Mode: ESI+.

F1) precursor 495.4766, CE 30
m/z:57.0700, rel:100, ion:C4H9+
m/z:71.0855, rel:72, ion:C5H11+
m/z:85.1008, rel:50, ion:C6H13+
m/z:57.0336, rel:33, ion:C3H5O+
m/z:92.0107, rel:16
m/z:93.0366, rel:7
m/z:81.0698, rel:7, ion:C6H9+
m/z:95.0852, rel:6, ion:C7H11+
m/z:482.4211, rel:6
m/z:282.9646, rel:6
m/z:193.8801, rel:6
m/z:76.9796, rel:5
m/z:241.8510, rel:5
m/z:55.0546, rel:5, ion:C4H7+
The ion is best explained as C32H63O3+. tR 26.5 min.

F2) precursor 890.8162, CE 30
m/z:591.5322, rel:100, ion:C38H71O4+
m/z:95.0854, rel:39, ion:C7H11+
m/z:603.5339, rel:34, ion:C39H71O4+
m/z:81.0697, rel:30, ion:C6H9+
m/z:83.0854, rel:28, ion:C6H11+
m/z:97.1009, rel:23, ion:C7H13+
m/z:69.0698, rel:22, ion:C5H9+
m/z:109.1008, rel:21, ion:C8H13+
m/z:589.5157, rel:19, ion:C38H69O4+
m/z:71.0855, rel:18, ion:C5H11+
m/z:67.0541, rel:17, ion:C5H7+
m/z:605.5479, rel:17, ion:C39H73O4+
m/z:121.1009, rel:17, ion:C9H13+
m/z:135.1163, rel:14, ion:C10H15+
Level 3: TG 53:2 | C56H104O6 | [M+NH4]+. tR 26.6 min.

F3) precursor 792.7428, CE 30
m/z:535.4701, rel:100, ion:C34H63O4+
m/z:95.0853, rel:59, ion:C7H11+
m/z:549.4877, rel:56, ion:C35H65O4+
m/z:81.0696, rel:54, ion:C6H9+
m/z:71.0854, rel:43, ion:C5H11+
m/z:83.0853, rel:42, ion:C6H11+
m/z:57.0700, rel:39, ion:C4H9+
m/z:69.0697, rel:39, ion:C5H9+
m/z:521.4537, rel:34, ion:C33H61O4+
m/z:92.0086, rel:33
m/z:109.1007, rel:31, ion:C8H13+
m/z:121.1009, rel:28, ion:C9H13+
m/z:85.1008, rel:27, ion:C6H13+
m/z:240.2672, rel:26, ion:C16H34N+
Composition C50H98NO5+; not identified further. Likely class: Glycerolipids. tR 26.0 min.

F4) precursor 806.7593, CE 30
m/z:71.0852, rel:100, ion:C5H11+
m/z:57.0700, rel:91, ion:C4H9+
m/z:85.1009, rel:72, ion:C6H13+
m/z:535.5113, rel:63
m/z:57.0335, rel:37, ion:C3H5O+
m/z:69.0697, rel:23, ion:C5H9+
m/z:83.0853, rel:23, ion:C6H11+
m/z:547.4695, rel:22
m/z:97.1009, rel:19, ion:C7H13+
m/z:81.0695, rel:14, ion:C6H9+
m/z:95.0852, rel:11, ion:C7H11+
m/z:109.1008, rel:10, ion:C8H13+
m/z:237.2207, rel:10, ion:C16H29O+
m/z:111.1166, rel:8, ion:C8H15+
C51H100NO5+; most likely C51H96O5 as [M+NH4]+. No structure assigned. Likely class: Glycerolipids. tR 26.0 min.

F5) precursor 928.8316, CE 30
m/z:605.5484, rel:100, ion:C39H73O4+
m/z:95.0853, rel:60, ion:C7H11+
m/z:81.0696, rel:48, ion:C6H9+
m/z:121.1006, rel:36, ion:C9H13+
m/z:67.0541, rel:35, ion:C5H7+
m/z:71.0853, rel:35, ion:C5H11+
m/z:341.3032, rel:35, ion:C21H41O3+
m/z:627.5287, rel:34
m/z:93.0697, rel:33, ion:C7H9+
m/z:109.1006, rel:32, ion:C8H13+
m/z:271.2412, rel:31, ion:C20H31+
m/z:135.1166, rel:30, ion:C10H15+
m/z:83.0851, rel:29, ion:C6H11+
m/z:205.1957, rel:29
C59H110NO6+; most likely C59H106O6 as [M+NH4]+. No structure assigned. Likely class: Glycerolipids. tR 26.6 min.

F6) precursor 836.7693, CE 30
m/z:563.5023, rel:100, ion:C36H67O4+
m/z:95.0853, rel:47, ion:C7H11+
m/z:81.0698, rel:36, ion:C6H9+
m/z:71.0854, rel:36, ion:C5H11+
m/z:565.5201, rel:33
m/z:549.4858, rel:31, ion:C35H65O4+
m/z:83.0852, rel:29, ion:C6H11+
m/z:85.1009, rel:29, ion:C6H13+
m/z:109.1010, rel:28, ion:C8H13+
m/z:537.4885, rel:24
m/z:577.5172, rel:24, ion:C37H69O4+
m/z:97.1008, rel:23, ion:C7H13+
m/z:69.0698, rel:22, ion:C5H9+
m/z:551.5016, rel:22, ion:C35H67O4+
Level 3: TG 49:1 | C52H98O6 | [M+NH4]+. tR 25.9 min.

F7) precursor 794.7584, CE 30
m/z:71.0854, rel:100, ion:C5H11+
m/z:57.0700, rel:91, ion:C4H9+
m/z:85.1009, rel:65, ion:C6H13+
m/z:57.0337, rel:34, ion:C3H5O+
m/z:95.0855, rel:24, ion:C7H11+
m/z:523.5136, rel:23
m/z:83.0854, rel:21, ion:C6H11+
m/z:81.0697, rel:18, ion:C6H9+
m/z:549.4840, rel:17
m/z:109.1006, rel:15, ion:C8H13+
m/z:69.0697, rel:15, ion:C5H9+
m/z:97.1008, rel:12, ion:C7H13+
m/z:521.4825, rel:12
m/z:535.4891, rel:11
C50H100NO5+; most likely C50H96O5 as [M+NH4]+. No structure assigned. Likely class: Glycerolipids. tR 26.4 min.

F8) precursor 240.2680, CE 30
m/z:240.2678, rel:100, ion:precursor
m/z:83.0853, rel:14, ion:C6H11+ loss of C10H23N
m/z:69.0698, rel:14, ion:C5H9+ loss of C11H25N
m/z:97.1008, rel:11, ion:C7H13+ loss of C9H21N
m/z:55.0542, rel:7, ion:C4H7+ loss of C12H27N
m/z:57.0700, rel:5, ion:C4H9+ loss of C12H25N
m/z:102.1274, rel:2, ion:C6H16N+ loss of C10H18
m/z:111.1164, rel:2, ion:C8H15+ loss of C8H19N
m/z:199.9100, rel:2
m/z:98.0240, rel:2
Composition C16H34N+; not identified further. tR 26.4 min.

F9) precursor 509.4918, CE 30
m/z:71.0852, rel:100, ion:C5H11+
m/z:57.0699, rel:97, ion:C4H9+
m/z:85.1009, rel:60, ion:C6H13+
m/z:57.0336, rel:37, ion:C3H5O+
m/z:95.0852, rel:8, ion:C7H11+
m/z:92.0111, rel:7
m/z:99.1164, rel:6, ion:C7H15+
m/z:83.0856, rel:6, ion:C6H11+
m/z:81.0697, rel:5, ion:C6H9+
m/z:69.0699, rel:5, ion:C5H9+
m/z:75.0254, rel:5
Ion formula probably C33H65O3+. tR 26.0 min.

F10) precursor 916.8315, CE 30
m/z:617.5473, rel:100, ion:C40H73O4+
m/z:95.0855, rel:50, ion:C7H11+
m/z:603.5336, rel:39, ion:C39H71O4+
m/z:83.0854, rel:38, ion:C6H11+
m/z:81.0697, rel:38, ion:C6H9+
m/z:69.0698, rel:27, ion:C5H9+
m/z:97.1008, rel:26, ion:C7H13+
m/z:121.1009, rel:25, ion:C9H13+
m/z:109.1007, rel:25, ion:C8H13+
m/z:67.0541, rel:21, ion:C5H7+
m/z:135.1164, rel:21, ion:C10H15+
m/z:631.5628, rel:21, ion:C41H75O4+
m/z:265.2516, rel:16, ion:C18H33O+
m/z:645.5779, rel:16, ion:C42H77O4+
triacylglycerol; TG 55:3; C58H106O6; [M+NH4]+. tR 26.5 min.

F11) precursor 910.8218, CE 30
m/z:102.1274, rel:100
m/z:103.1307, rel:22
m/z:71.0852, rel:22, ion:C5H11+
m/z:85.1010, rel:21, ion:C6H13+
m/z:88.1119, rel:9
m/z:83.0853, rel:8, ion:C6H11+
m/z:563.5399, rel:8, ion:C37H71O3+
m/z:97.1009, rel:7, ion:C7H13+
m/z:92.0106, rel:6
m/z:95.0854, rel:5, ion:C7H11+
m/z:69.0697, rel:5, ion:C5H9+
Composition C59H108NO5+; not identified further. Likely class: Glycerolipids. tR 26.4 min.

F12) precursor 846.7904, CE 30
m/z:69.0698, rel:100, ion:C5H9+
m/z:575.5002, rel:90, ion:C37H67O4+
m/z:83.0854, rel:90, ion:C6H11+
m/z:95.0854, rel:83, ion:C7H11+
m/z:81.0696, rel:83, ion:C6H9+
m/z:97.1009, rel:71, ion:C7H13+
m/z:67.0542, rel:60, ion:C5H7+
m/z:135.1164, rel:48, ion:C10H15+
m/z:109.1009, rel:43, ion:C8H13+
m/z:547.4692, rel:43, ion:C35H63O4+
m/z:121.1008, rel:40, ion:C9H13+
m/z:111.1166, rel:37, ion:C8H15+
m/z:71.0852, rel:25, ion:C5H11+
m/z:93.0694, rel:25, ion:C7H9+
Composition C54H104NO5+; not identified further. Another ion of the same compound would help confirm this. tR 26.2 min.

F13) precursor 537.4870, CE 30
m/z:57.0700, rel:100, ion:C4H9+
m/z:71.0852, rel:85, ion:C5H11+
m/z:95.0852, rel:70, ion:C7H11+
m/z:537.4850, rel:68, ion:precursor
m/z:85.1009, rel:50, ion:C6H13+
m/z:81.0695, rel:39, ion:C6H9+
m/z:109.1008, rel:37, ion:C8H13+
m/z:83.0853, rel:31, ion:C6H11+
m/z:123.1164, rel:21, ion:C9H15+
m/z:69.0698, rel:20, ion:C5H9+
m/z:67.0541, rel:19, ion:C5H7+
m/z:97.1010, rel:16, ion:C7H13+
m/z:225.2201, rel:12, ion:C15H29O+
m/z:55.0544, rel:8, ion:C4H7+
Composition C34H65O4+; not identified further. Likely class: Glycerolipids. tR 26.0 min.

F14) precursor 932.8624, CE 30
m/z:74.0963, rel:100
Composition C59H114NO6+; not identified further. Likely class: Glycerolipids. tR 26.2 min.

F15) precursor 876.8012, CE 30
m/z:577.5186, rel:100, ion:C37H69O4+
m/z:603.5330, rel:50, ion:C39H71O4+
m/z:95.0854, rel:44, ion:C7H11+
m/z:83.0854, rel:30, ion:C6H11+
m/z:81.0697, rel:28, ion:C6H9+
m/z:109.1008, rel:26, ion:C8H13+
m/z:69.0697, rel:24, ion:C5H9+
m/z:97.1009, rel:20, ion:C7H13+
m/z:71.0854, rel:17, ion:C5H11+
m/z:67.0541, rel:17, ion:C5H7+
m/z:121.1008, rel:16, ion:C9H13+
m/z:135.1163, rel:14, ion:C10H15+
m/z:265.2513, rel:14, ion:C18H33O+
m/z:85.1009, rel:11, ion:C6H13+
[M+NH4]+ of TG 52:2, C55H102O6 (rule-based lipid annotation). tR 26.2 min.

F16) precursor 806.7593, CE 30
m/z:549.4869, rel:100, ion:C35H65O4+
m/z:95.0853, rel:30, ion:C7H11+
m/z:81.0697, rel:27, ion:C6H9+
m/z:71.0854, rel:25, ion:C5H11+
m/z:57.0700, rel:24, ion:C4H9+
m/z:240.2677, rel:23, ion:C16H34N+
m/z:83.0854, rel:22, ion:C6H11+
m/z:109.1008, rel:19, ion:C8H13+
m/z:69.0697, rel:17, ion:C5H9+
m/z:97.1009, rel:17, ion:C7H13+
m/z:85.1009, rel:16, ion:C6H13+
m/z:67.0541, rel:15, ion:C5H7+
m/z:135.1165, rel:12, ion:C10H15+
m/z:121.1008, rel:11, ion:C9H13+
Composition C51H100NO5+; not identified further. tR 26.5 min.

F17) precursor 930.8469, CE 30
m/z:92.0107, rel:100
m/z:109.1012, rel:97, ion:C8H13+
m/z:102.1275, rel:79
m/z:81.0694, rel:65, ion:C6H9+
m/z:514.5816, rel:63
m/z:74.0965, rel:61
m/z:858.0995, rel:60
m/z:272.0812, rel:59
m/z:83.0852, rel:59, ion:C6H11+
m/z:683.8167, rel:58
m/z:115.0174, rel:57
m/z:167.8132, rel:55
m/z:79.9461, rel:51
m/z:121.1002, rel:49, ion:C9H13+
Composition C59H112NO6+; not identified further. tR 26.1 min.

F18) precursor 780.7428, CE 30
m/z:57.0699, rel:100, ion:C4H9+
m/z:71.0854, rel:99, ion:C5H11+
m/z:85.1009, rel:71, ion:C6H13+
m/z:57.0336, rel:44, ion:C3H5O+
m/z:509.4922, rel:27, ion:C33H65O3+
m/z:535.5108, rel:20
m/z:521.4534, rel:16
m/z:507.4778, rel:12
m/z:83.0854, rel:12, ion:C6H11+
m/z:69.0696, rel:12, ion:C5H9+
m/z:95.0855, rel:11, ion:C7H11+
m/z:99.1164, rel:9, ion:C7H15+
m/z:81.0697, rel:9, ion:C6H9+
m/z:97.1009, rel:8, ion:C7H13+
C49H98NO5+; most likely C49H94O5 as [M+NH4]+. No structure assigned. Likely class: Glycerolipids. tR 26.0 min.

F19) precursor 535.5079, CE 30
m/z:57.0700, rel:100, ion:C4H9+
m/z:71.0852, rel:89, ion:C5H11+
m/z:85.1009, rel:59, ion:C6H13+
m/z:57.0335, rel:38, ion:C3H5O+
m/z:69.0697, rel:23, ion:C5H9+
m/z:83.0854, rel:22, ion:C6H11+
m/z:97.1008, rel:18, ion:C7H13+
m/z:95.0854, rel:14, ion:C7H11+
m/z:55.0543, rel:11, ion:C4H7+
m/z:81.0695, rel:11, ion:C6H9+
m/z:111.1163, rel:9, ion:C8H15+
m/z:67.0542, rel:8, ion:C5H7+
m/z:109.1008, rel:7, ion:C8H13+
m/z:121.1009, rel:5, ion:C9H13+
Level 4: C35H67O3+. tR 25.9 min.

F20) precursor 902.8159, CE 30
m/z:603.5331, rel:100, ion:C39H71O4+
m/z:95.0855, rel:31, ion:C7H11+
m/z:81.0697, rel:27, ion:C6H9+
m/z:83.0854, rel:21, ion:C6H11+
m/z:69.0697, rel:21, ion:C5H9+
m/z:97.1008, rel:19, ion:C7H13+
m/z:135.1163, rel:17, ion:C10H15+
m/z:109.1008, rel:17, ion:C8H13+
m/z:265.2511, rel:15, ion:C18H33O+
m/z:121.1008, rel:15, ion:C9H13+
m/z:67.0540, rel:13, ion:C5H7+
m/z:111.1164, rel:9, ion:C8H15+
m/z:93.0697, rel:7, ion:C7H9+
m/z:149.1320, rel:7, ion:C11H17+
Lipid: TG 54:3 (C57H104O6, [M+NH4]+). tR 26.1 min.

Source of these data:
Source: Mus musculus
MS platform: Thermo Q Exactive Orbitrap
Preparation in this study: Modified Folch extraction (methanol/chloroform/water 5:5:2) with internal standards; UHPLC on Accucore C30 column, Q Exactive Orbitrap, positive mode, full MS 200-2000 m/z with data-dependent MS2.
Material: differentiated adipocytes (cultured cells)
Genotype: wild type
Strain: 3T3-L1
Treatment: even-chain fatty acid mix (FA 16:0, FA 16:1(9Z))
Dose: 100 uM
Time: 96 h
Project: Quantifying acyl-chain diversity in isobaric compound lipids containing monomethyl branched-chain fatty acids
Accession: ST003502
